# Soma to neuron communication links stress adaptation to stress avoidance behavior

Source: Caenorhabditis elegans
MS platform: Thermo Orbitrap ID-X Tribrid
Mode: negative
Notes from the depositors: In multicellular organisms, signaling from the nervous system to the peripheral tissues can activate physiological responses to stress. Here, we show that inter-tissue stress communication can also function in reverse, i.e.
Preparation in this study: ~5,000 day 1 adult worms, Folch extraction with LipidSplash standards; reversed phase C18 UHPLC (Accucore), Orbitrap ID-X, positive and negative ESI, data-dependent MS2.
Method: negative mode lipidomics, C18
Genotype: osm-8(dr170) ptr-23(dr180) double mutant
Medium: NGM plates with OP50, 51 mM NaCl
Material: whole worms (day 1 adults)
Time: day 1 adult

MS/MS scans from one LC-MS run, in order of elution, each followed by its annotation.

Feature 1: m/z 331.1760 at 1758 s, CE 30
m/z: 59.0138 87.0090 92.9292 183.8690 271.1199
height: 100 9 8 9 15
label: [C2H3O2-] [C3H3O3-] - - -
Assignment: The ion is C16H27O7-. Confidence 0.98.

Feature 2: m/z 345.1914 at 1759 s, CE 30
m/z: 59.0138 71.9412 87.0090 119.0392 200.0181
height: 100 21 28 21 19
label: [C2H3O2-] - [C3H3O3-] - -
Assignment: The ion is C17H29O7-. Confidence 0.93.

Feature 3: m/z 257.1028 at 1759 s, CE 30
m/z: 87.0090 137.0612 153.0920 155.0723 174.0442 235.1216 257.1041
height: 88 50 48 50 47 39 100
label: [C3H3O3-] [C8H9O2-] [C9H13O2-] [C8H11O3-] - - [C12H17O6- precursor]
Assignment: The ion is C12H17O6-. Confidence 0.98.

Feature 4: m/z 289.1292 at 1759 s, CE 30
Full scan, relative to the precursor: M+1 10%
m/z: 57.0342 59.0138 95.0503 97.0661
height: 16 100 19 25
label: [C3H5O-] [C2H3O2-] [C6H7O-] [C6H9O-]
Assignment: The ion is C13H21O7-. Confidence 0.96.

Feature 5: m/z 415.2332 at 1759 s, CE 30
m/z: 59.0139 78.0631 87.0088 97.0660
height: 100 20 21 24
label: [C2H3O2-] - [C3H3O3-] [C6H9O-]
Assignment: The ion is C21H35O8-. Confidence 0.93.

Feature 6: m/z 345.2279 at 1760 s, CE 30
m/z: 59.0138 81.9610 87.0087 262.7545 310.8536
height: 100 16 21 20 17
label: [C2H3O2-] - [C3H3O3-] - -
Assignment: The ion is C18H33O6-. Confidence 0.96.

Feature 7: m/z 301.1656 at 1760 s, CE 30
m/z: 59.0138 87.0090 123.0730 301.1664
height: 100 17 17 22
label: [C2H3O2-] [C3H3O3-] - [C15H25O6- precursor]
Assignment: The ion is C15H25O6-. Confidence 0.94.

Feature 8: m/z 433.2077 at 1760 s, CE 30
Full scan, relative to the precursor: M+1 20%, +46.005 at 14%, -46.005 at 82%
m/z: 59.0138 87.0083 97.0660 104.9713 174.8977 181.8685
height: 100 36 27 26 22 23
label: [C2H3O2-] [C3H3O3-] [C6H9O-] - - -
Assignment: The ion is C20H33O10-. Confidence 0.91.

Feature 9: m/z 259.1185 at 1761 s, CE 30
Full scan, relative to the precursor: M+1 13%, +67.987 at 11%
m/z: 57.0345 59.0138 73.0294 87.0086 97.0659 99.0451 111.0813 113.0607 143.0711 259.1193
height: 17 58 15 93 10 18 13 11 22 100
label: [C3H5O-] [C2H3O2-] [C3H5O2-] [C3H3O3-] [C6H9O-] [C5H7O2-] [C7H11O-] [C6H9O2-] [C7H11O3-] [C12H19O6- precursor]
Assignment: The ion is C12H19O6-. Confidence 0.99.

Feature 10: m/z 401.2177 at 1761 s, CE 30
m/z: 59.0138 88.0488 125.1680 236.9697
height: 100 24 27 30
label: [C2H3O2-] - - -
Assignment: The ion is C20H33O8-. Confidence 0.96.

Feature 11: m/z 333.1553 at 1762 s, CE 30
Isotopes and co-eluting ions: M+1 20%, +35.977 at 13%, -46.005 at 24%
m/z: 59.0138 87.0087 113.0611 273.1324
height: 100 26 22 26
label: [C2H3O2-] [C3H3O3-] [C6H9O2-] -
Assignment: The ion is C15H25O8-. Confidence 0.98.

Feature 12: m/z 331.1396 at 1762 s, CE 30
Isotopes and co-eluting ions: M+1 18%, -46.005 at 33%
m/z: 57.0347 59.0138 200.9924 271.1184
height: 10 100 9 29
label: [C3H5O-] [C2H3O2-] - [C13H19O6- (C2H4O2 lost)]
Assignment: The ion is C15H23O8-. Confidence 0.99.

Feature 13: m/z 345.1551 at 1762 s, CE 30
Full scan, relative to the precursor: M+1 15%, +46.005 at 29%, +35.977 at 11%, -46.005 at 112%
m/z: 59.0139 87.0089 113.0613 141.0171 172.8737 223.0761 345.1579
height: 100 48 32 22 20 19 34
label: [C2H3O2-] [C3H3O3-] [C6H9O2-] - - - [C16H25O8- precursor]
Assignment: The ion is C16H25O8-. Confidence 0.97.

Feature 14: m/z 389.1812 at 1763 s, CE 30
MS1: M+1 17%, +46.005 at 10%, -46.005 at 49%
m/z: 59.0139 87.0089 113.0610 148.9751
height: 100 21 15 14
label: [C2H3O2-] [C3H3O3-] [C6H9O2-] -
Assignment: The ion is C18H29O9-. Confidence 0.98.

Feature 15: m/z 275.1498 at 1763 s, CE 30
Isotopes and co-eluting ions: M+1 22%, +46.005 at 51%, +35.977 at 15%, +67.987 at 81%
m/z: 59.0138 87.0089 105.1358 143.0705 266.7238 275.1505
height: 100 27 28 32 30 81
label: [C2H3O2-] [C3H3O3-] - [C7H11O3-] - [C13H23O6- precursor]
Assignment: The ion is C13H23O6-. Confidence 0.93.

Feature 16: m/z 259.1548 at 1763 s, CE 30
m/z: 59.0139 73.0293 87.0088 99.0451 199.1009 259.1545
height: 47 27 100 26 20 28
label: [C2H3O2-] [C3H5O2-] [C3H3O3-] [C5H7O2-] - [C13H23O5- precursor]
Assignment: The ion is C13H23O5-. Confidence 0.99.

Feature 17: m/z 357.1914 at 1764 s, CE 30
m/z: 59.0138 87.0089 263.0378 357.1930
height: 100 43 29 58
label: [C2H3O2-] [C3H3O3-] - [C18H29O7- precursor]
Assignment: The ion is C18H29O7-. Confidence 0.95.

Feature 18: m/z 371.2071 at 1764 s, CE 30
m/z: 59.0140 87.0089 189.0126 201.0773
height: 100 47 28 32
label: [C2H3O2-] [C3H3O3-] - [C9H13O5-]
Assignment: The ion is C19H31O7-. Confidence 0.96.

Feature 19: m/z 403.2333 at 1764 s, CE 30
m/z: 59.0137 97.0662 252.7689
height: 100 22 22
label: [C2H3O2-] [C6H9O-] -
Assignment: The ion is C20H35O8-. Confidence 0.98.

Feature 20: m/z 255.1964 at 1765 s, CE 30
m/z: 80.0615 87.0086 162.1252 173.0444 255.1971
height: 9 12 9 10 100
label: - [C3H3O3-] - - [C15H27O3- precursor]
Assignment: The ion is C15H27O3-. Confidence 0.95.

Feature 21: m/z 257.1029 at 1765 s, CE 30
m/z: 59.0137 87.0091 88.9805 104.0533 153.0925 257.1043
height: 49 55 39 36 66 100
label: [C2H3O2-] [C3H3O3-] - - [C9H13O2-] [C12H17O6- precursor]
Assignment: The ion is C12H17O6-. Confidence 0.94.
Possible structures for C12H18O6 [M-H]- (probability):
3,5-diacetyloxy-4-methylcyclohexane-1-carboxylic acid, CC(=O)OC1CC(C(=O)O)CC(OC(C)=O)C1C (0.04)
6-acetyloxy-2-ethoxycarbonyl-2-methylhex-3-enoic acid, CCOC(=O)C(C)(C=CCCOC(C)=O)C(=O)O (0.04)
dicyclobutyl (2R,3R)-2,3-dihydroxybutanedioate, O=C(OC1CCC1)C(O)C(O)C(=O)OC1CCC1 (0.03)
not listed (0.89)

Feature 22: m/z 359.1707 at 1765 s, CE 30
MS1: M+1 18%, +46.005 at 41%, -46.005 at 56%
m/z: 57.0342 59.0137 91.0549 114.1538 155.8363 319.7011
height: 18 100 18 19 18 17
label: [C3H5O-] [C2H3O2-] [C7H7-] - - -
Assignment: The ion is C17H27O8-. Confidence 0.90.

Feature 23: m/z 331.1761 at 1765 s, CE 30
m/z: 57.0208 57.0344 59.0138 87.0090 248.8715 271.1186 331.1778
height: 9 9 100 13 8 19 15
label: - [C3H5O-] [C2H3O2-] [C3H3O3-] - [C13H19O6- (C3H8O lost)] [C16H27O7- precursor]
Assignment: The ion is C16H27O7-. Confidence 0.98.

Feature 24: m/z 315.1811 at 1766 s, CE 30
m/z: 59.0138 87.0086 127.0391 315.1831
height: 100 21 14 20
label: [C2H3O2-] [C3H3O3-] [C6H7O3-] [C16H27O6- precursor]
Assignment: The ion is C16H27O6-. Confidence 0.99.

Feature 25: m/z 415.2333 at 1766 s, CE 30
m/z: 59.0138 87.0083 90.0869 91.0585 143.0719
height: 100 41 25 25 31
label: [C2H3O2-] [C3H3O3-] - - [C7H11O3-]
Assignment: The ion is C21H35O8-. Confidence 0.93.

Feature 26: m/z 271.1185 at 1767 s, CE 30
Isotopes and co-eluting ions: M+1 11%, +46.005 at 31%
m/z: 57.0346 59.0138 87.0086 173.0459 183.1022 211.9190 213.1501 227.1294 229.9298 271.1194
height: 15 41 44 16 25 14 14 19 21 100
label: [C3H5O-] [C2H3O2-] [C3H3O3-] [C7H9O5- (C6H10O lost)] [C10H15O3- (C3H4O3 lost)] - - [C12H19O4- (CO2 lost)] - [C13H19O6- precursor]
Assignment: The ion is C13H19O6-. Confidence 0.98.

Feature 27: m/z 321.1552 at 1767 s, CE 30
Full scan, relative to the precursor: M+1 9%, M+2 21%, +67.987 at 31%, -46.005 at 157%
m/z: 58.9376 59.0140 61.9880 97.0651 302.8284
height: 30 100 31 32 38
label: - [C2H3O2-] - [C6H9O-] -
Assignment: The ion is C14H25O8-. Confidence 0.91.

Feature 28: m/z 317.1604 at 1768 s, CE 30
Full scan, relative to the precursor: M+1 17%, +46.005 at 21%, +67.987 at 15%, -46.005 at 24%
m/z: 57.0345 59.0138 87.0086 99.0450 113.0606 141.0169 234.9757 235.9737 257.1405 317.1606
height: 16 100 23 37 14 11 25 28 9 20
label: [C3H5O-] [C2H3O2-] [C3H3O3-] [C5H7O2-] [C6H9O2-] - - - - [C15H25O7- precursor]
Assignment: Best ion formula, uncertain: C15H25O7-. Confidence 0.84.

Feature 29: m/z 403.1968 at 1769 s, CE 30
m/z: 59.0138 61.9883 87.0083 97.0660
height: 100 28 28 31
label: [C2H3O2-] - [C3H3O3-] [C6H9O-]
Assignment: The ion is C19H31O9-. Confidence 0.98.

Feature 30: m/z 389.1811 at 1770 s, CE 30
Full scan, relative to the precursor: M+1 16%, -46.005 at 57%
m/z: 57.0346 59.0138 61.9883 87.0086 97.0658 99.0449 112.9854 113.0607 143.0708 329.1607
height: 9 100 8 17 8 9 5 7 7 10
label: [C3H5O-] [C2H3O2-] - [C3H3O3-] [C6H9O-] [C5H7O2-] - [C6H9O2-] [C7H11O3-] [C16H25O7- (C2H4O2 lost)]
Assignment: The ion is C18H29O9-. Confidence 1.00.

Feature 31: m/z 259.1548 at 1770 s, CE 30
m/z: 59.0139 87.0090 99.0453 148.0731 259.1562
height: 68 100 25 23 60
label: [C2H3O2-] [C3H3O3-] [C5H7O2-] - [C13H23O5- precursor]
Assignment: The ion is C13H23O5-. Confidence 0.98.

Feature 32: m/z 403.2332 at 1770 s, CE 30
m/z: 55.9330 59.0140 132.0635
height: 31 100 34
label: - [C2H3O2-] -
Assignment: The ion is C20H35O8-. Confidence 0.93.

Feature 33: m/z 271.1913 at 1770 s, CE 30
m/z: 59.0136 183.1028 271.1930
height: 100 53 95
label: [C2H3O2-] [C10H15O3- (C5H12O lost)] [C15H27O4- precursor]
Assignment: The ion is C15H27O4-. Confidence 1.00.

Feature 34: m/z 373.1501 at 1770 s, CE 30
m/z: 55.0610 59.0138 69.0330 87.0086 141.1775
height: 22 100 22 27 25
label: - [C2H3O2-] - [C3H3O3-] -
Assignment: The ion is C17H25O9-. Confidence 0.92.

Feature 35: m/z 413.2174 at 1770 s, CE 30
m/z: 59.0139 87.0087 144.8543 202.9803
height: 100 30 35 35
label: [C2H3O2-] [C3H3O3-] - -
Assignment: The ion is C21H33O8-. Another ion of the same compound would help confirm this. Confidence 0.90.

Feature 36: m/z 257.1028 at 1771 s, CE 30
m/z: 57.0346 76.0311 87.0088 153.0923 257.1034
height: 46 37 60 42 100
label: [C3H5O-] [C6H4-•] [C3H3O3-] [C9H13O2-] [C12H17O6- precursor]
Assignment: The ion is C12H17O6-. Confidence 0.97.

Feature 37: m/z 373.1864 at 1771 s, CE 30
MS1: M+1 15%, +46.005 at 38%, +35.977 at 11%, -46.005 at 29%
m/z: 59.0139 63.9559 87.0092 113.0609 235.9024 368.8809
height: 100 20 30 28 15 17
label: [C2H3O2-] - [C3H3O3-] [C6H9O2-] - -
Assignment: The ion is C18H29O8-. Confidence 0.98.

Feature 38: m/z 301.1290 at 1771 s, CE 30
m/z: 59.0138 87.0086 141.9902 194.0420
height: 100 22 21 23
label: [C2H3O2-] [C3H3O3-] - -
Assignment: The ion is C14H21O7-. Confidence 0.90.
